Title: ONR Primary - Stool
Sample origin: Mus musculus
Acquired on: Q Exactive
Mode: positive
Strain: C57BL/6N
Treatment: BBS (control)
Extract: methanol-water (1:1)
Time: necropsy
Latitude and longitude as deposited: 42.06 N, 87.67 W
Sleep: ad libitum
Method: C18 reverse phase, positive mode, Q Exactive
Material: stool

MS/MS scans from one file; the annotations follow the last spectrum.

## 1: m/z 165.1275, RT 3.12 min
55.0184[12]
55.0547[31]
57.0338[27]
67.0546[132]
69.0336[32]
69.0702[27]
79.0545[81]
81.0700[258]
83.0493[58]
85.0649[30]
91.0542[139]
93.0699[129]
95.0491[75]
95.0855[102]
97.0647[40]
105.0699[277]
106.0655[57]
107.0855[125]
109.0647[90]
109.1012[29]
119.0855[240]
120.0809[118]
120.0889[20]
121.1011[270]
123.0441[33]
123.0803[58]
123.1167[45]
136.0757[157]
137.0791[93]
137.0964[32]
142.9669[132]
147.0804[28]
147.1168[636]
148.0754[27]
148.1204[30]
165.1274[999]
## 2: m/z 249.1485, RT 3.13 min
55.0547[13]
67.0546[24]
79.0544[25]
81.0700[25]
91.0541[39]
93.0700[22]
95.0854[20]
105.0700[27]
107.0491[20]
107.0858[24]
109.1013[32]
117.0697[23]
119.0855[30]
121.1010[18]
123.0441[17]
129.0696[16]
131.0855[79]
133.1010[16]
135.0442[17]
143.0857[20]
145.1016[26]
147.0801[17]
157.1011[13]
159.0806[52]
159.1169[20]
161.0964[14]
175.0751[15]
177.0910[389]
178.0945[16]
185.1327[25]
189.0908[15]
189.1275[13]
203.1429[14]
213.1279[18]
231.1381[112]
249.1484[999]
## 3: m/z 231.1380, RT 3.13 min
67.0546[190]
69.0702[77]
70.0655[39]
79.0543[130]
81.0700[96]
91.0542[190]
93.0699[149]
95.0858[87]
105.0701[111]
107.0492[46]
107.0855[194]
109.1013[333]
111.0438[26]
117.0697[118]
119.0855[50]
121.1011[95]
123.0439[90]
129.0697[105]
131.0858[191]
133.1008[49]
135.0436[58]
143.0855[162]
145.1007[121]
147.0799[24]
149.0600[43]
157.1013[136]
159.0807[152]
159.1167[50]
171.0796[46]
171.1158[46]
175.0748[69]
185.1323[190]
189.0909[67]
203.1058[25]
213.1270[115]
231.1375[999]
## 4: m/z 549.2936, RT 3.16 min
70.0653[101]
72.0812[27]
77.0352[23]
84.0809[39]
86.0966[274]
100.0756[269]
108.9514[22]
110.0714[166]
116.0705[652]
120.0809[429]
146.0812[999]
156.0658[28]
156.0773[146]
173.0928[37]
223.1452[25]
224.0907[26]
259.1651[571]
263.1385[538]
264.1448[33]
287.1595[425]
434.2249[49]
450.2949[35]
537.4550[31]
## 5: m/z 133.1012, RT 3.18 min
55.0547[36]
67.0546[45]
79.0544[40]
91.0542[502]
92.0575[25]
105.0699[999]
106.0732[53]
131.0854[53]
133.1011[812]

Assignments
1 (165.1275): The ion is best explained as C11H17O+.
Peak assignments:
- m/z 55.0547 C4H7+ (loss of C7H10O)
- m/z 57.0338 C3H5O+ (loss of C8H12)
- m/z 67.0546 C5H7+ (loss of C6H10O)
- m/z 69.0336 C4H5O+ (loss of C7H12)
- m/z 69.0702 C5H9+ (loss of C6H8O)
- m/z 79.0545 C6H7+ (loss of C5H10O)
- m/z 81.0700 C6H9+ (loss of C5H8O)
- m/z 83.0493 C5H7O+ (loss of C6H10)
- m/z 85.0649 C5H9O+ (loss of C6H8)
- m/z 91.0542 C7H7+ (loss of C4H10O)
- m/z 93.0699 C7H9+ (loss of C4H8O)
- m/z 95.0491 C6H7O+ (loss of C5H10)
- m/z 95.0855 C7H11+ (loss of C4H6O)
- m/z 97.0647 C6H9O+ (loss of C5H8)
- m/z 105.0699 C8H9+ (loss of C3H8O)
- m/z 107.0855 C8H11+ (loss of C3H6O)
- m/z 109.0647 C7H9O+ (loss of C4H8)
- m/z 109.1012 C8H13+ (loss of C3H4O)
- m/z 119.0855 C9H11+ (loss of C2H6O)
- m/z 121.1011 C9H13+ (loss of C2H4O)
- m/z 123.0803 C8H11O+ (loss of C3H6)
- m/z 123.1167 C9H15+ (loss of C2H2O)
- m/z 137.0964 C9H13O+ (loss of C2H4)
- m/z 147.1168 C11H15+ (loss of H2O)
- m/z 165.1274 precursor
2 (249.1485): Likely formula C15H20O3 ([M+H]+, ion C15H21O3+).
Peak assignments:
- m/z 67.0546 C5H7+ (loss of C10H14O3)
- m/z 79.0544 C6H7+ (loss of C9H14O3)
- m/z 81.0700 C6H9+ (loss of C9H12O3)
- m/z 91.0541 C7H7+ (loss of C8H14O3)
- m/z 93.0700 C7H9+ (loss of C8H12O3)
- m/z 95.0854 C7H11+ (loss of C8H10O3)
- m/z 105.0700 C8H9+ (loss of C7H12O3)
- m/z 107.0491 C7H7O+ (loss of C8H14O2)
- m/z 107.0858 C8H11+ (loss of C7H10O3)
- m/z 109.1013 C8H13+ (loss of C7H8O3)
- m/z 117.0697 C9H9+ (loss of C6H12O3)
- m/z 119.0855 C9H11+ (loss of C6H10O3)
- m/z 121.1010 C9H13+ (loss of C6H8O3)
- m/z 123.0441 C7H7O2+ (loss of C8H14O)
- m/z 129.0696 C10H9+ (loss of C5H12O3)
- m/z 131.0855 C10H11+ (loss of C5H10O3)
- m/z 133.1010 C10H13+ (loss of C5H8O3)
- m/z 135.0442 C8H7O2+ (loss of C7H14O)
- m/z 143.0857 C11H11+ (loss of C4H10O3)
- m/z 145.1016 C11H13+ (loss of C4H8O3)
- m/z 147.0801 C10H11O+ (loss of C5H10O2)
- m/z 159.0806 C11H11O+ (loss of C4H10O2)
- m/z 159.1169 C12H15+ (loss of C3H6O3)
- m/z 177.0910 C11H13O2+ (loss of C4H8O)
- m/z 185.1327 C14H17+ (loss of CH2O2 + H2O)
- m/z 213.1279 C15H17O+ (loss of 2 H2O)
- m/z 231.1381 C15H19O2+ (loss of H2O)
- m/z 249.1484 precursor
3 (231.1380): The ion is best explained as C15H19O2+.
Peak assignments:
- m/z 67.0546 C5H7+ (loss of C10H12O2)
- m/z 69.0702 C5H9+ (loss of C10H10O2)
- m/z 79.0543 C6H7+ (loss of C9H12O2)
- m/z 81.0700 C6H9+ (loss of C9H10O2)
- m/z 91.0542 C7H7+ (loss of C8H12O2)
- m/z 93.0699 C7H9+ (loss of C8H10O2)
- m/z 95.0858 C7H11+ (loss of C8H8O2)
- m/z 105.0701 C8H9+ (loss of C7H10O2)
- m/z 107.0492 C7H7O+ (loss of C8H12O)
- m/z 107.0855 C8H11+ (loss of C7H8O2)
- m/z 109.1013 C8H13+ (loss of C7H6O2)
- m/z 111.0438 C6H7O2+ (loss of C9H12)
- m/z 117.0697 C9H9+ (loss of C6H10O2)
- m/z 119.0855 C9H11+ (loss of C6H8O2)
- m/z 121.1011 C9H13+ (loss of C6H6O2)
- m/z 123.0439 C7H7O2+ (loss of C8H12)
- m/z 129.0697 C10H9+ (loss of C5H10O2)
- m/z 131.0858 C10H11+ (loss of C5H8O2)
- m/z 133.1008 C10H13+ (loss of C5H6O2)
- m/z 135.0436 C8H7O2+ (loss of C7H12)
- m/z 143.0855 C11H11+ (loss of C4H8O2)
- m/z 145.1007 C11H13+ (loss of C4H6O2)
- m/z 147.0799 C10H11O+ (loss of C5H8O)
- m/z 149.0600 C9H9O2+ (loss of C6H10)
- m/z 157.1013 C12H13+ (loss of C3H6O2)
- m/z 159.0807 C11H11O+ (loss of C4H8O)
- m/z 159.1167 C12H15+ (loss of C3H4O2)
- m/z 171.0796 C12H11O+ (loss of C3H8O)
- m/z 171.1158 C13H15+ (loss of C2H4O2)
- m/z 175.0748 C11H11O2+ (loss of C4H8)
- m/z 185.1323 C14H17+ (loss of CH2O2)
- m/z 189.0909 C12H13O2+ (loss of C3H6)
- m/z 203.1058 C13H15O2+ (loss of C2H4)
- m/z 213.1270 C15H17O+ (loss of H2O)
- m/z 231.1375 precursor
4 (549.2936): Likely formula C27H40N4O8 ([M+H]+, ion C27H41N4O8+). Class: Carboxylic acids and derivatives.
Peak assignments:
- m/z 70.0653 C4H8N+
- m/z 86.0966 C5H12N+
- m/z 100.0756 C5H10NO+
- m/z 110.0714 C5H8N3+
- m/z 116.0705 C5H10NO2+
- m/z 120.0809 C8H10N+
- m/z 146.0812 C6H12NO3+
- m/z 156.0773 C6H10N3O2+
- m/z 259.1651 C12H23N2O4+
- m/z 263.1385 C14H19N2O3+
- m/z 287.1595 C13H23N2O5+
5 (133.1012): The ion is C10H13+.
Peak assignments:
- m/z 67.0546 C5H7+ (loss of C5H6)
- m/z 79.0544 C6H7+ (loss of C4H6)
- m/z 91.0542 C7H7+ (loss of C3H6)
- m/z 105.0699 C8H9+ (loss of C2H4)
- m/z 133.1011 precursor
